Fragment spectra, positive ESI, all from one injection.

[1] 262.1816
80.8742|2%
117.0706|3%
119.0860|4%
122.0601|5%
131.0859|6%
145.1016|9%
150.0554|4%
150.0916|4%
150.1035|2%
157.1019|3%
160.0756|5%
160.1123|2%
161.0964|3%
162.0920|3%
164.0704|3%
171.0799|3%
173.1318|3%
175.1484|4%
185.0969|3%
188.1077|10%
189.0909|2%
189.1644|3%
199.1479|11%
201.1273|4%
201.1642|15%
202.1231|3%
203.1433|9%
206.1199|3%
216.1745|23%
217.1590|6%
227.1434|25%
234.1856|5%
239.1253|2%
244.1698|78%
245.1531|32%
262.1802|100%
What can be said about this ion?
The ion is C16H24NO2+. It comes off at 47.2 min.
Assigned peaks: 117.0706: C9H9+; 119.0860: C9H11+; 122.0601: C7H8NO+; 131.0859: C10H11+; 145.1016: C11H13+; 150.0554: C8H8NO2+; 150.0916: C9H12NO+; 157.1019: C12H13+; 160.0756: C10H10NO+; 175.1484: C13H19+ (loss of C3H5NO2); 188.1077: C12H14NO+ (loss of C4H10O); 189.1644: C14H21+ (loss of C2H3NO2); 199.1479: C15H19+ (loss of CH5NO2); 201.1273: C14H17O+ (loss of C2H7NO); 201.1642: C15H21+ (loss of CH3NO2); 203.1433: C14H19O+ (loss of C2H5NO); 216.1745: C15H22N+ (loss of CH2O2); 217.1590: C15H21O+ (loss of CH3NO); 227.1434: C16H19O+ (loss of H2O + NH3); 234.1856: C15H24NO+ (loss of CO); 244.1698: C16H22NO+ (loss of H2O); 245.1531: C16H21O2+ (loss of NH3); 262.1802: C16H24NO2+ (precursor)

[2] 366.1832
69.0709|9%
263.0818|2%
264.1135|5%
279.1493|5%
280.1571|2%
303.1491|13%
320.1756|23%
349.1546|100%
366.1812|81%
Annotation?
C21H24N3O3+; most likely C21H23N3O3 as [M+H]+. No structure assigned. It comes off at 47.2 min.
Assigned peaks: 69.0709: C5H9+; 264.1135: C16H14N3O+; 279.1493: C18H19N2O+ (loss of C3H5NO2); 303.1491: C20H19N2O+ (loss of CH5NO2); 320.1756: C20H22N3O+ (loss of CH2O2); 349.1546: C21H21N2O3+ (loss of NH3); 366.1812: C21H24N3O3+ (precursor)

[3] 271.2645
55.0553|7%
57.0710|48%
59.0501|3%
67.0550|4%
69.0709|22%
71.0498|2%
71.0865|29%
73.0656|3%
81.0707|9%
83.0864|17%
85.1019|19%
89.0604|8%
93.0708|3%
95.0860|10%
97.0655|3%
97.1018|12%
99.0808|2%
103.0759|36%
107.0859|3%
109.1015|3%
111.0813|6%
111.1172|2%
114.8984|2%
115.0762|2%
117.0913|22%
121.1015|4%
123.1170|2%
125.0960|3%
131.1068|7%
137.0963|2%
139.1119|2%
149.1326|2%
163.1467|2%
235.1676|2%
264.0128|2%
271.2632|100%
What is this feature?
C17H35O2+; most likely C17H34O2 as [M+H]+. No structure assigned. Likely class: Fatty Acyls. It comes off at 47.2 min.
Ranked candidates for C17H34O2 [M+H]+: Methyl hexadecanoate, CCCCCCCCCCCCCCCC(=O)OC, p=38%; none of these, p=62%
Assigned peaks: 55.0553: C4H7+; 57.0710: C4H9+; 59.0501: C3H7O+; 67.0550: C5H7+; 69.0709: C5H9+; 71.0498: C4H7O+; 71.0865: C5H11+; 73.0656: C4H9O+; 81.0707: C6H9+; 83.0864: C6H11+; 85.1019: C6H13+; 93.0708: C7H9+; 95.0860: C7H11+; 97.0655: C6H9O+; 97.1018: C7H13+; 99.0808: C6H11O+; 103.0759: C5H11O2+; 107.0859: C8H11+; 109.1015: C8H13+; 111.0813: C7H11O+; 111.1172: C8H15+; 115.0762: C6H11O2+; 117.0913: C6H13O2+; 121.1015: C9H13+; 123.1170: C9H15+; 125.0960: C8H13O+; 131.1068: C7H15O2+; 139.1119: C9H15O+; 149.1326: C11H17+; 271.2632: C17H35O2+ (precursor)

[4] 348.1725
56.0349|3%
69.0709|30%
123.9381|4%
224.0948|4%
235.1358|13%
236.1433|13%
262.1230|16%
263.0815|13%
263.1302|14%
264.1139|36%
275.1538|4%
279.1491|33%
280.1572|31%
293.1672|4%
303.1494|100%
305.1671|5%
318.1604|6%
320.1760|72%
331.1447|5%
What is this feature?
C21H22N3O2+; most likely C21H21N3O2 as [M+H]+. No structure assigned. It comes off at 47.2 min.
Assigned peaks: 69.0709: C5H9+; 235.1358: C17H17N+•; 236.1433: C17H18N+; 262.1230: C18H16NO+ (loss of C3H6N2O); 263.0815: C16H11N2O2+ (loss of C5H11N); 263.1302: C18H17NO+•; 264.1139: C16H14N3O+ (loss of C5H8O); 275.1538: C19H19N2+ (loss of C2H3NO2); 279.1491: C18H19N2O+ (loss of C3H3NO); 280.1572: C18H20N2O+•; 303.1494: C20H19N2O+ (loss of CH3NO); 305.1671: C20H21N2O+ (loss of HNCO); 318.1604: C20H20N3O+ (loss of CH2O); 320.1760: C20H22N3O+ (loss of CO); 331.1447: C21H19N2O2+ (loss of NH3)

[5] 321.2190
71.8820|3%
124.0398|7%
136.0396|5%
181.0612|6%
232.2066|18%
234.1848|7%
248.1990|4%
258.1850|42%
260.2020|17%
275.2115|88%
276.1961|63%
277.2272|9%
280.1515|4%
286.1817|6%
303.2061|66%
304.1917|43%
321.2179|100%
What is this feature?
The ion is C18H29N2O3+. It comes off at 47.2 min.
Assigned peaks: 124.0398: C6H6NO2+; 136.0396: C7H6NO2+; 181.0612: C8H9N2O3+; 232.2066: C16H26N+ (loss of C2H3NO3); 234.1848: C15H24NO+ (loss of C3H5NO2); 258.1850: C17H24NO+ (loss of CH5NO2); 260.2020: C17H26NO+ (loss of CH3NO2); 275.2115: C17H27N2O+ (loss of CH2O2); 276.1961: C17H26NO2+ (loss of CH3NO); 277.2272: C17H29N2O+ (loss of CO2); 286.1817: C18H24NO2+ (loss of H2O + NH3); 303.2061: C18H27N2O2+ (loss of H2O); 304.1917: C18H26NO3+ (loss of NH3); 321.2179: C18H29N2O3+ (precursor)

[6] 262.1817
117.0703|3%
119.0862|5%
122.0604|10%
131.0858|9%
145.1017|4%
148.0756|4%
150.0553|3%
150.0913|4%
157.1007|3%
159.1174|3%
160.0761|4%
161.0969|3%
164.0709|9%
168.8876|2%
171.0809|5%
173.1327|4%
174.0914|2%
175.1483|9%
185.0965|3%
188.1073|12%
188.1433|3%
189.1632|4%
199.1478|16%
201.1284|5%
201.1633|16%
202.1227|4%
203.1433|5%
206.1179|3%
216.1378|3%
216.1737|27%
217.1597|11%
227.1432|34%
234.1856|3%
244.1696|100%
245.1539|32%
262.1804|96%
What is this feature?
The ion is C16H24NO2+. It comes off at 47.2 min.
Assigned peaks: 119.0862: C9H11+; 122.0604: C7H8NO+; 131.0858: C10H11+; 145.1017: C11H13+; 164.0709: C9H10NO2+ (loss of C7H14); 175.1483: C13H19+ (loss of C3H5NO2); 188.1073: C12H14NO+ (loss of C4H10O); 199.1478: C15H19+ (loss of CH5NO2); 201.1284: C14H17O+ (loss of C2H7NO); 201.1633: C15H21+ (loss of CH3NO2); 202.1227: C13H16NO+ (loss of C3H8O); 203.1433: C14H19O+ (loss of C2H5NO); 217.1597: C15H21O+ (loss of CH3NO); 227.1432: C16H19O+ (loss of H2O + NH3); 244.1696: C16H22NO+ (loss of H2O); 245.1539: C16H21O2+ (loss of NH3); 262.1804: C16H24NO2+ (precursor)

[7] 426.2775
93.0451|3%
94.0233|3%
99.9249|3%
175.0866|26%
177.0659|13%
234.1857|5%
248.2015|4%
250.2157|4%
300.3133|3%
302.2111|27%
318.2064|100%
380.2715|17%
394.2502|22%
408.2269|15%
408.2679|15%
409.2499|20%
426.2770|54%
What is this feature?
C25H36N3O3+ fits the precursor and fragments; [M+H]+ of C25H35N3O3. Structure not assigned. It comes off at 47.2 min.
Assigned peaks: 175.0866: C10H11N2O+; 177.0659: C9H9N2O2+; 234.1857: C15H24NO+; 302.2111: C19H28NO2+; 318.2064: C19H28NO3+; 380.2715: C24H34N3O+ (loss of CH2O2); 394.2502: C24H32N3O2+ (loss of CH4O); 408.2679: C25H34N3O2+ (loss of H2O); 409.2499: C25H33N2O3+ (loss of NH3); 426.2770: C25H36N3O3+ (precursor)

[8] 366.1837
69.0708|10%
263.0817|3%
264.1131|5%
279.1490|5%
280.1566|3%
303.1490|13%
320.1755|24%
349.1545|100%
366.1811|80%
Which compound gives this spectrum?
C21H24N3O3+; most likely C21H23N3O3 as [M+H]+. No structure assigned. It comes off at 47.2 min.
Assigned peaks: 69.0708: C5H9+; 264.1131: C16H14N3O+; 279.1490: C18H19N2O+ (loss of C3H5NO2); 303.1490: C20H19N2O+ (loss of CH5NO2); 320.1755: C20H22N3O+ (loss of CH2O2); 349.1545: C21H21N2O3+ (loss of NH3); 366.1811: C21H24N3O3+ (precursor)

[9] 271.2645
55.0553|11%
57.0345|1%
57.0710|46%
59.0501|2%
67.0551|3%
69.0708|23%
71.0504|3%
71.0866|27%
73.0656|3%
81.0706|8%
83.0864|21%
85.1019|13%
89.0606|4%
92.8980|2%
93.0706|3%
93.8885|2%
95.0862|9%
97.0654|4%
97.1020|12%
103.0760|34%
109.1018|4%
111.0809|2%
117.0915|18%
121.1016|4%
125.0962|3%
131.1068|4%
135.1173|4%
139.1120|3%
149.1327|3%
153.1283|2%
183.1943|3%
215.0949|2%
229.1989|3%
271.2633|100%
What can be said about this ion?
C17H35O2+; most likely C17H34O2 as [M+H]+. No structure assigned. Likely class: Fatty Acyls. It comes off at 47.2 min.
Ranked candidates for C17H34O2 [M+H]+: Methyl hexadecanoate, CCCCCCCCCCCCCCCC(=O)OC, p=38%; none of these, p=62%
Assigned peaks: 55.0553: C4H7+; 57.0710: C4H9+; 59.0501: C3H7O+; 67.0551: C5H7+; 69.0708: C5H9+; 71.0866: C5H11+; 73.0656: C4H9O+; 81.0706: C6H9+; 83.0864: C6H11+; 85.1019: C6H13+; 93.0706: C7H9+; 95.0862: C7H11+; 97.0654: C6H9O+; 97.1020: C7H13+; 103.0760: C5H11O2+; 109.1018: C8H13+; 111.0809: C7H11O+; 117.0915: C6H13O2+; 121.1016: C9H13+; 125.0962: C8H13O+; 131.1068: C7H15O2+; 135.1173: C10H15+; 139.1120: C9H15O+; 149.1327: C11H17+; 271.2633: C17H35O2+ (precursor)

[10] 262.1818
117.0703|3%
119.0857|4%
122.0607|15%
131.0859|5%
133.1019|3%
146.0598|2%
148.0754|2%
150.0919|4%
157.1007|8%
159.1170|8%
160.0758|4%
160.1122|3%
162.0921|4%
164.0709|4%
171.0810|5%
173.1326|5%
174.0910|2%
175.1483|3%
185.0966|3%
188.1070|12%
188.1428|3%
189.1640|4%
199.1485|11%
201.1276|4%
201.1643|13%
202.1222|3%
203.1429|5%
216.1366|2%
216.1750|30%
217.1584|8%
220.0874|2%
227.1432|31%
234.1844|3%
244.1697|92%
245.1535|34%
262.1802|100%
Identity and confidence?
The ion is C16H24NO2+. It comes off at 47.2 min.
Assigned peaks: 119.0857: C9H11+; 122.0607: C7H8NO+; 131.0859: C10H11+; 150.0919: C9H12NO+; 157.1007: C12H13+; 159.1170: C12H15+; 162.0921: C10H12NO+; 164.0709: C9H10NO2+ (loss of C7H14); 173.1326: C13H17+ (loss of C3H7NO2); 188.1070: C12H14NO+ (loss of C4H10O); 189.1640: C14H21+ (loss of C2H3NO2); 199.1485: C15H19+ (loss of CH5NO2); 201.1276: C14H17O+ (loss of C2H7NO); 201.1643: C15H21+ (loss of CH3NO2); 203.1429: C14H19O+ (loss of C2H5NO); 216.1750: C15H22N+ (loss of CH2O2); 217.1584: C15H21O+ (loss of CH3NO); 227.1432: C16H19O+ (loss of H2O + NH3); 244.1697: C16H22NO+ (loss of H2O); 245.1535: C16H21O2+ (loss of NH3); 262.1802: C16H24NO2+ (precursor)

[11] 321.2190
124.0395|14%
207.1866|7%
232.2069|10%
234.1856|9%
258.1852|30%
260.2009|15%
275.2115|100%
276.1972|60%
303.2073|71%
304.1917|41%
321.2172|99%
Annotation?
The ion is C18H29N2O3+. It comes off at 47.2 min.
Assigned peaks: 124.0395: C6H6NO2+; 207.1866: C13H23N2+; 232.2069: C16H26N+ (loss of C2H3NO3); 234.1856: C15H24NO+ (loss of C3H5NO2); 258.1852: C17H24NO+ (loss of CH5NO2); 260.2009: C17H26NO+ (loss of CH3NO2); 275.2115: C17H27N2O+ (loss of CH2O2); 276.1972: C17H26NO2+ (loss of CH3NO); 303.2073: C18H27N2O2+ (loss of H2O); 304.1917: C18H26NO3+ (loss of NH3); 321.2172: C18H29N2O3+ (precursor)

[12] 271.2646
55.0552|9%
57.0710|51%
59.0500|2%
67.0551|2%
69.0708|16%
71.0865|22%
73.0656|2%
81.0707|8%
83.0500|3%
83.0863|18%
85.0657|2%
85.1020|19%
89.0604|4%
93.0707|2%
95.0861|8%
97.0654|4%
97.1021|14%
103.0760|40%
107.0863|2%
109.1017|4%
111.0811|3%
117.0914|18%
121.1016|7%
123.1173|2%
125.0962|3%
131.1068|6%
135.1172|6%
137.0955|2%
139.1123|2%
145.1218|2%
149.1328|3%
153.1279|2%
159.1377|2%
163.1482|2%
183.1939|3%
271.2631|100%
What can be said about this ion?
C17H35O2+; most likely C17H34O2 as [M+H]+. No structure assigned. Likely class: Fatty Acyls. It comes off at 47.3 min.
Ranked candidates for C17H34O2 [M+H]+: Methyl hexadecanoate, CCCCCCCCCCCCCCCC(=O)OC, p=38%; none of these, p=62%
Assigned peaks: 55.0552: C4H7+; 57.0710: C4H9+; 59.0500: C3H7O+; 67.0551: C5H7+; 69.0708: C5H9+; 71.0865: C5H11+; 73.0656: C4H9O+; 81.0707: C6H9+; 83.0500: C5H7O+; 83.0863: C6H11+; 85.0657: C5H9O+; 85.1020: C6H13+; 93.0707: C7H9+; 95.0861: C7H11+; 97.0654: C6H9O+; 97.1021: C7H13+; 103.0760: C5H11O2+; 109.1017: C8H13+; 111.0811: C7H11O+; 117.0914: C6H13O2+; 121.1016: C9H13+; 125.0962: C8H13O+; 131.1068: C7H15O2+; 135.1172: C10H15+; 139.1123: C9H15O+; 149.1328: C11H17+; 271.2631: C17H35O2+ (precursor)

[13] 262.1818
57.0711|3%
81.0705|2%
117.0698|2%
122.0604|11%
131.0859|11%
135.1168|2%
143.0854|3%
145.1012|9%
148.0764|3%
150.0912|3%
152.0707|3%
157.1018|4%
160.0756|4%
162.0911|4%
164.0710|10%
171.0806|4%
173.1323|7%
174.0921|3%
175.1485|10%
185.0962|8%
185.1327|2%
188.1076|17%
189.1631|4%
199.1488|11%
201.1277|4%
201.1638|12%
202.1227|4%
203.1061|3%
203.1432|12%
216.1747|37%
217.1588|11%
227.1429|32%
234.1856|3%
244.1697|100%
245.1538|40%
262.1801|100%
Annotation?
The ion is C16H24NO2+. It comes off at 47.3 min.
Assigned peaks: 122.0604: C7H8NO+; 131.0859: C10H11+; 145.1012: C11H13+; 157.1018: C12H13+; 164.0710: C9H10NO2+ (loss of C7H14); 173.1323: C13H17+ (loss of C3H7NO2); 175.1485: C13H19+ (loss of C3H5NO2); 185.0962: C13H13O+ (loss of C3H11NO); 188.1076: C12H14NO+ (loss of C4H10O); 199.1488: C15H19+ (loss of CH5NO2); 201.1277: C14H17O+ (loss of C2H7NO); 201.1638: C15H21+ (loss of CH3NO2); 202.1227: C13H16NO+ (loss of C3H8O); 203.1432: C14H19O+ (loss of C2H5NO); 216.1747: C15H22N+ (loss of CH2O2); 217.1588: C15H21O+ (loss of CH3NO); 227.1429: C16H19O+ (loss of H2O + NH3); 244.1697: C16H22NO+ (loss of H2O); 245.1538: C16H21O2+ (loss of NH3); 262.1801: C16H24NO2+ (precursor)

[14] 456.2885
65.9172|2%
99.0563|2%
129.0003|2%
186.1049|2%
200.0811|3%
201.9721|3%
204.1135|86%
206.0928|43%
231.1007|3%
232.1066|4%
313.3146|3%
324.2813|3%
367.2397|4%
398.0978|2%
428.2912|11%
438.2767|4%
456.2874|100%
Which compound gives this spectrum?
No annotation. It comes off at 47.3 min.

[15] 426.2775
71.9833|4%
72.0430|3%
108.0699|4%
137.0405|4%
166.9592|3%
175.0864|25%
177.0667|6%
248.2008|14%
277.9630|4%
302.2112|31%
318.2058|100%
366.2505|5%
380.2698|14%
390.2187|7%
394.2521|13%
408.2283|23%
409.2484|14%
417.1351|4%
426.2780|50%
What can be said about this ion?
Best formula C25H35N3O3 as [M+H]+; not identified further. It comes off at 47.3 min.
Assigned peaks: 175.0864: C10H11N2O+; 177.0667: C9H9N2O2+; 248.2008: C16H26NO+; 302.2112: C19H28NO2+; 318.2058: C19H28NO3+; 380.2698: C24H34N3O+ (loss of CH2O2); 394.2521: C24H32N3O2+ (loss of CH4O); 409.2484: C25H33N2O3+ (loss of NH3); 426.2780: C25H36N3O3+ (precursor)

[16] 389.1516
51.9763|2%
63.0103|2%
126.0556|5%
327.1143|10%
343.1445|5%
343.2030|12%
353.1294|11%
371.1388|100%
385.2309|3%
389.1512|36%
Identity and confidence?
Formula C23H20N2O4 ([M+H]+), rings plus double bonds: 15. No structure assigned. It comes off at 47.3 min.
Assigned peaks: 126.0556: C6H8NO2+; 327.1143: C21H15N2O2+ (loss of C2H6O2); 343.1445: C22H19N2O2+ (loss of CH2O2); 353.1294: C23H17N2O2+ (loss of 2 H2O); 371.1388: C23H19N2O3+ (loss of H2O); 389.1512: C23H21N2O4+ (precursor)

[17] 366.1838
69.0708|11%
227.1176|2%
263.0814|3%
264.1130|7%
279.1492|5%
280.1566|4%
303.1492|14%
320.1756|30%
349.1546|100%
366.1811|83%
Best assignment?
C21H24N3O3+; most likely C21H23N3O3 as [M+H]+. No structure assigned. It comes off at 47.3 min.
Assigned peaks: 69.0708: C5H9+; 264.1130: C16H14N3O+; 279.1492: C18H19N2O+ (loss of C3H5NO2); 303.1492: C20H19N2O+ (loss of CH5NO2); 320.1756: C20H22N3O+ (loss of CH2O2); 349.1546: C21H21N2O3+ (loss of NH3); 366.1811: C21H24N3O3+ (precursor)

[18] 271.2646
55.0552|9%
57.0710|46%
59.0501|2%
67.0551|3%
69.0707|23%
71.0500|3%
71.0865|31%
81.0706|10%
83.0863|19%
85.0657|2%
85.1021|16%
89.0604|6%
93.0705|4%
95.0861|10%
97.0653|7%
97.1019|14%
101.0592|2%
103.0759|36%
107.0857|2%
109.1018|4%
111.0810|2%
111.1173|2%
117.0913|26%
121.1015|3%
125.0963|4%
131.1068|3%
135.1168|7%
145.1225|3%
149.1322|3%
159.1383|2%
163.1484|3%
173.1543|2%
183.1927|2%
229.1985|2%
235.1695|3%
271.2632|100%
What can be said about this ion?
C17H35O2+; most likely C17H34O2 as [M+H]+. No structure assigned. Likely class: Fatty Acyls. It comes off at 47.3 min.
Ranked candidates for C17H34O2 [M+H]+: Methyl hexadecanoate, CCCCCCCCCCCCCCCC(=O)OC, p=38%; none of these, p=62%
Assigned peaks: 55.0552: C4H7+; 57.0710: C4H9+; 59.0501: C3H7O+; 67.0551: C5H7+; 69.0707: C5H9+; 71.0500: C4H7O+; 71.0865: C5H11+; 81.0706: C6H9+; 83.0863: C6H11+; 85.0657: C5H9O+; 85.1021: C6H13+; 93.0705: C7H9+; 95.0861: C7H11+; 97.0653: C6H9O+; 97.1019: C7H13+; 101.0592: C5H9O2+; 103.0759: C5H11O2+; 107.0857: C8H11+; 109.1018: C8H13+; 111.0810: C7H11O+; 111.1173: C8H15+; 117.0913: C6H13O2+; 121.1015: C9H13+; 125.0963: C8H13O+; 131.1068: C7H15O2+; 135.1168: C10H15+; 145.1225: C8H17O2+; 149.1322: C11H17+; 159.1383: C9H19O2+; 173.1543: C10H21O2+ (loss of C7H14); 271.2632: C17H35O2+ (precursor)

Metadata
Species: Streptomyces coelicolor
MS platform: Diones UltiMate 3000
Preparation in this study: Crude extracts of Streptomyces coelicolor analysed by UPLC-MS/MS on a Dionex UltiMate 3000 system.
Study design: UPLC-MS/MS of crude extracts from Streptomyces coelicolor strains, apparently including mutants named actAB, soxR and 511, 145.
Study: Streptomyces data August 2019
